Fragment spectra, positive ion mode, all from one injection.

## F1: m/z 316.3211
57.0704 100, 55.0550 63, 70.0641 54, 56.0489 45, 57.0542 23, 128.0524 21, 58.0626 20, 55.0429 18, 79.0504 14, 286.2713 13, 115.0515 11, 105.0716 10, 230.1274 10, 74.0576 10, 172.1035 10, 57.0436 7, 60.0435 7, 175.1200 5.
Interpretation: The ion is C19H42NO2+. (p = 0.96). Elutes at 132 s.
Peak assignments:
- 55.0550: C4H7+
- 56.0489: C3H6N+
- 57.0704: C4H9+
- 60.0435: C2H6NO+
- 70.0641: C4H8N+
- 286.2713: C17H36NO2+ (C2H6 lost)
Ranked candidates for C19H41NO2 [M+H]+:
- 2-[2-hydroxyethyl(pentadecyl)amino]ethanol, CCCCCCCCCCCCCCCN(CCO)CCO, p=25%
- not listed, p=75%

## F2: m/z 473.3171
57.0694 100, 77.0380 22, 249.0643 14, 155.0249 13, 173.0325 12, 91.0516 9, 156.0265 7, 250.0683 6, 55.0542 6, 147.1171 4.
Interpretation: The ion is C29H46O3P+. Likely class: Benzene and substituted derivatives. (p = 0.98). Elutes at 185 s.
Peak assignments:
- 55.0542: C4H7+
- 57.0694: C4H9+
- 77.0380: C6H5+
- 147.1171: C11H15+
- 249.0643: C13H14O3P+

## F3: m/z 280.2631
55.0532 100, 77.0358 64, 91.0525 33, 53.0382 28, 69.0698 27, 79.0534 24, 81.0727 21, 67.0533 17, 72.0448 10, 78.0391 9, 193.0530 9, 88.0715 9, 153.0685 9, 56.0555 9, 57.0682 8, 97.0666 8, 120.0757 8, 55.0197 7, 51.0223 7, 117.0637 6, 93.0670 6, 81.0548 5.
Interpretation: Likely formula C18H33NO ([M+H]+, ion C18H34NO+). (p = 0.94). Elutes at 142 s.
Peak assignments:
- 51.0223: C4H3+
- 53.0382: C4H5+
- 55.0532: C4H7+
- 57.0682: C4H9+
- 67.0533: C5H7+
- 69.0698: C5H9+
- 72.0448: C3H6NO+
- 79.0534: C6H7+
- 91.0525: C7H7+ (C11H27NO lost)

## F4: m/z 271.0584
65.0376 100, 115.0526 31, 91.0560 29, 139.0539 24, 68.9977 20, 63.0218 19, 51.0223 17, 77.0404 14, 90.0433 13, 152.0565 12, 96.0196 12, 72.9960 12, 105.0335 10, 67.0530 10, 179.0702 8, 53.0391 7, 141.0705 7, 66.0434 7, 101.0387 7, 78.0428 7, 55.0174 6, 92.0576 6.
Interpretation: The ion is C15H11O5+. (p = 1.00). Elutes at 99 s.
Peak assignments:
- 51.0223: C4H3+
- 53.0391: C4H5+
- 55.0174: C3H3O+
- 63.0218: C5H3+
- 65.0376: C5H5+
- 68.9977: C3HO2+
- 101.0387: C8H5+ (C7H6O5 lost)
- 105.0335: C7H5O+ (C8H6O4 lost)
- 115.0526: C9H7+ (C6H4O5 lost)
- 139.0539: C11H7+ (C4H4O5 lost)
- 141.0705: C11H9+ (C4H2O5 lost)

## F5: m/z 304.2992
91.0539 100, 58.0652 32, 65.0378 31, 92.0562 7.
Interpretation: Benzododecinium, CCCCCCCCCCCC[N+](C)(C)Cc1ccccc1 or a close isomer (C21H38N, [M]+). Likely class: Benzene and substituted derivatives. (p = 0.90). Elutes at 148 s.
Peak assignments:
- 58.0652: C3H8N+
- 65.0378: C5H5+
- 91.0539: C7H7+
Ranked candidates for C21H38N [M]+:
- Benzododecinium, CCCCCCCCCCCC[N+](C)(C)Cc1ccccc1, p=90%
- not listed, p=10%

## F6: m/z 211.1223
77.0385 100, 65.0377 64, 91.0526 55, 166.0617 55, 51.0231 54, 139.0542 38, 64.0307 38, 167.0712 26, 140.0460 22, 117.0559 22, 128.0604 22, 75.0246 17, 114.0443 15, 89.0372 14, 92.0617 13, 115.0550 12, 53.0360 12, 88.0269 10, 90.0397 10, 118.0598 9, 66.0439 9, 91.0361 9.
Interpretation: Likely formula C14H14N2 ([M+H]+, ion C14H15N2+). (p = 0.86). Elutes at 109 s.
Peak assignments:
- 51.0231: C4H3+ (C10H12N2 lost)
- 65.0377: C5H5+ (C9H10N2 lost)
- 77.0385: C6H5+ (C8H10N2 lost)
- 89.0372: C7H5+ (C7H10N2 lost)
- 91.0526: C7H7+ (C7H8N2 lost)
- 115.0550: C9H7+ (C5H8N2 lost)
- 139.0542: C11H7+ (C3H8N2 lost)
Ranked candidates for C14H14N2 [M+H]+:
- N,N-diphenylaziridin-1-amine, c1ccc(N(c2ccccc2)N2CC2)cc1, p=7%
- 2-ethenyl-1,1-diphenylhydrazine, C=CNN(c1ccccc1)c1ccccc1, p=5%
- not listed, p=88%

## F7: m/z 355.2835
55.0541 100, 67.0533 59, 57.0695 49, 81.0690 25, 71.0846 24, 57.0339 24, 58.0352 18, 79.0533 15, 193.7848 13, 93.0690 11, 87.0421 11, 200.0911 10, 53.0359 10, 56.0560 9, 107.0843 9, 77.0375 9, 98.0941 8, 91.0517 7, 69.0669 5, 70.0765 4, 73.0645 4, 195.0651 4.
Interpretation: The ion is C21H39O4+. (p = 1.00). Elutes at 146 s.
Peak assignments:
- 55.0541: C4H7+
- 57.0339: C3H5O+
- 57.0695: C4H9+
- 67.0533: C5H7+
- 71.0846: C5H11+
- 73.0645: C4H9O+
- 77.0375: C6H5+
- 79.0533: C6H7+
- 81.0690: C6H9+
- 87.0421: C4H7O2+
- 93.0690: C7H9+
- 107.0843: C8H11+

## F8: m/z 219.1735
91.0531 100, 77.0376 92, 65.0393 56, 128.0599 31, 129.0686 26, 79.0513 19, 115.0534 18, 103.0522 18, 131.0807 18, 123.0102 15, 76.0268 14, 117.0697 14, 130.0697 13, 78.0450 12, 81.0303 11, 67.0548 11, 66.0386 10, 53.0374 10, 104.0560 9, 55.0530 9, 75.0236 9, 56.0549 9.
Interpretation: The ion is C15H23O+. (p = 0.99). Elutes at 104 s.
Peak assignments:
- 53.0374: C4H5+ (C11H18O lost)
- 55.0530: C4H7+ (C11H16O lost)
- 65.0393: C5H5+ (C10H18O lost)
- 67.0548: C5H7+ (C10H16O lost)
- 77.0376: C6H5+ (C9H18O lost)
- 91.0531: C7H7+ (C8H16O lost)
- 103.0522: C8H7+ (C7H16O lost)
- 115.0534: C9H7+ (C6H16O lost)
- 117.0697: C9H9+ (C6H14O lost)

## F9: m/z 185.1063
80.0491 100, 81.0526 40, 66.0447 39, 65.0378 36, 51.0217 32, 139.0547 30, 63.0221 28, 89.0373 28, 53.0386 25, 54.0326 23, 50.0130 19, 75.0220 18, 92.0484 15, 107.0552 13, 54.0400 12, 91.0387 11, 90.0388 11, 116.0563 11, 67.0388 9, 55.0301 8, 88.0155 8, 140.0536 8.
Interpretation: Likely formula C12H12N2 ([M+H]+, ion C12H13N2+). (p = 0.97). Elutes at 107 s.
Peak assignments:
- 51.0217: C4H3+ (C8H10N2 lost)
- 53.0386: C4H5+ (C8H8N2 lost)
- 54.0326: C3H4N+ (C9H9N lost)
- 55.0301: C2H3N2+ (C10H10 lost)
- 63.0221: C5H3+ (C7H10N2 lost)
- 65.0378: C5H5+ (C7H8N2 lost)
- 80.0491: C5H6N+ (C7H7N lost)
- 89.0373: C7H5+ (C5H8N2 lost)
- 92.0484: C6H6N+ (C6H7N lost)
- 139.0547: C11H7+ (CH6N2 lost)
Ranked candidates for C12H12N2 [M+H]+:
- N-Phenyl-1,4-benzenediamine, Nc1ccc(Nc2ccccc2)cc1, p=32%
- phenyl-(phenylazaniumyl)azanide, c1ccc([N-][NH2+]c2ccccc2)cc1, p=10%
- not listed, p=58%

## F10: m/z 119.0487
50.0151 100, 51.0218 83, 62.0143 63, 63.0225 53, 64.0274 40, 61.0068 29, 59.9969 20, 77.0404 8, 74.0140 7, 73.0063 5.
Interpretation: The ion is C8H7O+. (p = 1.00). Elutes at 132 s.
Peak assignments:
- 51.0218: C4H3+ (C4H4O lost)
- 63.0225: C5H3+ (C3H4O lost)

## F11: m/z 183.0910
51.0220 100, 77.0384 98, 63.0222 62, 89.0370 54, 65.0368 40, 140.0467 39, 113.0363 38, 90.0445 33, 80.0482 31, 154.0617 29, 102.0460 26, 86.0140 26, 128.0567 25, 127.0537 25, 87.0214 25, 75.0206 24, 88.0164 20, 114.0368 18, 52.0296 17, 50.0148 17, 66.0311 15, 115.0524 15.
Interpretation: Likely formula C12H10N2 ([M+H]+, ion C12H11N2+). (p = 0.95). Elutes at 101 s.
Peak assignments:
- 51.0220: C4H3+ (C8H8N2 lost)
- 63.0222: C5H3+ (C7H8N2 lost)
- 65.0368: C5H5+ (C7H6N2 lost)
- 77.0384: C6H5+ (C6H6N2 lost)
- 80.0482: C5H6N+ (C7H5N lost)
- 89.0370: C7H5+ (C5H6N2 lost)
- 115.0524: C9H7+ (C3H4N2 lost)
- 127.0537: C10H7+ (C2H4N2 lost)
Ranked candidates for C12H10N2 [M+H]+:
- 5,10-dihydrophenazine, c1ccc2c(c1)Nc1ccccc1N2, p=7%
- 9H-carbazol-3-amine, Nc1ccc2[nH]c3ccccc3c2c1, p=5%
- not listed, p=88%

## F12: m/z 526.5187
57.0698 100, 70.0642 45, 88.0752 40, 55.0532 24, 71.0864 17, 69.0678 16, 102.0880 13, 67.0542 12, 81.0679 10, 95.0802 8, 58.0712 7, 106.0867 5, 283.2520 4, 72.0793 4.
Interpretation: The ion is C33H68NO3+. (p = 0.96). Elutes at 168 s.
Peak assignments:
- 55.0532: C4H7+
- 57.0698: C4H9+
- 67.0542: C5H7+
- 71.0864: C5H11+

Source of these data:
Source: Antarctic bacteria
Acquired on: Agilent QTOF
Sample: medium: ISP4
Title: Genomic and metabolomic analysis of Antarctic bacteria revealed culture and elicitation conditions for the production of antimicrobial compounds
